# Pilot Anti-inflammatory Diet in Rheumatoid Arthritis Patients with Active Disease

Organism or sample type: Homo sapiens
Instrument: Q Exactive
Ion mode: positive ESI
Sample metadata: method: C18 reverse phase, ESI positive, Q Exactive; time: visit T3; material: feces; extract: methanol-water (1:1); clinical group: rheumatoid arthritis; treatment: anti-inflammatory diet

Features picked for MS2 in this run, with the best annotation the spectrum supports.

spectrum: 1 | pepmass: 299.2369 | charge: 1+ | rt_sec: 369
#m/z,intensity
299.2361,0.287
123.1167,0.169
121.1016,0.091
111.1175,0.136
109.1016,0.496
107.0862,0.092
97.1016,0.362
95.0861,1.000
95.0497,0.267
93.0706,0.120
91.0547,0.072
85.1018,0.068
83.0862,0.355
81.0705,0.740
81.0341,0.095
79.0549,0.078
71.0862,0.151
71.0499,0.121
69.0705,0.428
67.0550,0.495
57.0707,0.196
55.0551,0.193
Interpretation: Tentative composition C21H31O+. (p = 0.70).
Fragment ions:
  299.2361 precursor
  123.1167 C9H15+
  121.1016 C9H13+
  111.1175 C8H15+
  109.1016 C8H13+
  107.0862 C8H11+
  97.1016 C7H13+
  95.0861 C7H11+
  95.0497 C6H7O+
  93.0706 C7H9+
  91.0547 C7H7+
  85.1018 C6H13+
  83.0862 C6H11+
  81.0705 C6H9+
  81.0341 C5H5O+
  79.0549 C6H7+
  71.0862 C5H11+
  71.0499 C4H7O+
  69.0705 C5H9+
  67.0550 C5H7+
  57.0707 C4H9+
  55.0551 C4H7+

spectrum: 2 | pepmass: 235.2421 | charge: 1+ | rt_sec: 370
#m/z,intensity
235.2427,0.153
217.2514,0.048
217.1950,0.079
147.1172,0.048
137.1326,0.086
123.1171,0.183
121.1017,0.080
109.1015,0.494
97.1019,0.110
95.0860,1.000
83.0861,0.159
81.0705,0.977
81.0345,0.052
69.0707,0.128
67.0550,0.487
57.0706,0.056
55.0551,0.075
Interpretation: The ion is C17H31+. (p = 1.00).
Chance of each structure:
  heptadeca-8,10-dien-7-ol, CCCCCCC=CC=CC(O)CCCCCC as [M+H-H2O]+ 14%
  heptadeca-9,11-dien-8-ol, CCCCCC=CC=CC(O)CCCCCCC as [M+H-H2O]+ 14%
  heptadeca-7,9-dien-6-ol, CCCCCCCC=CC=CC(O)CCCCC as [M+H-H2O]+ 13%
  3Z,6Z,9Z-Heptadecatriene, CCC=CCC=CCC=CCCCCCCC as [M+H]+ 8%
  none of these 51%
Fragment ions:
  235.2427 precursor
  137.1326 C10H17+ loss of C7H14
  123.1171 C9H15+
  121.1017 C9H13+
  109.1015 C8H13+
  97.1019 C7H13+
  95.0860 C7H11+
  83.0861 C6H11+
  81.0705 C6H9+
  69.0707 C5H9+
  67.0550 C5H7+
  57.0706 C4H9+
  55.0551 C4H7+

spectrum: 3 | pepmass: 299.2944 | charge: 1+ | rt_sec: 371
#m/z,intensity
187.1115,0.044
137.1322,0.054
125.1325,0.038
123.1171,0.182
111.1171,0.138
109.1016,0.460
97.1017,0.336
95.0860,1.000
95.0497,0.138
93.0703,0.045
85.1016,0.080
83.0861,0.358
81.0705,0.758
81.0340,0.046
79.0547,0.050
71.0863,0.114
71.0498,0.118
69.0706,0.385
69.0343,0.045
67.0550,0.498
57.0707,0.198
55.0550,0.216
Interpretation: Likely formula C19H38O2 ([M+H]+, ion C19H39O2+). (p = 0.86).
Chance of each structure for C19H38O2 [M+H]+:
  nonadec-10-ene-1,2-diol, CCCCCCCCC=CCCCCCCCC(O)CO 7%
  10-hydroxynonadecan-2-one, CCCCCCCCCC(O)CCCCCCCC(C)=O 5%
  none of these 88%
Fragment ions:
  137.1322 C10H17+
  123.1171 C9H15+
  111.1171 C8H15+
  109.1016 C8H13+
  97.1017 C7H13+
  95.0860 C7H11+
  93.0703 C7H9+
  85.1016 C6H13+
  83.0861 C6H11+
  81.0705 C6H9+
  79.0547 C6H7+
  71.0863 C5H11+
  71.0498 C4H7O+
  69.0706 C5H9+
  69.0343 C4H5O+
  67.0550 C5H7+
  57.0707 C4H9+
  55.0550 C4H7+
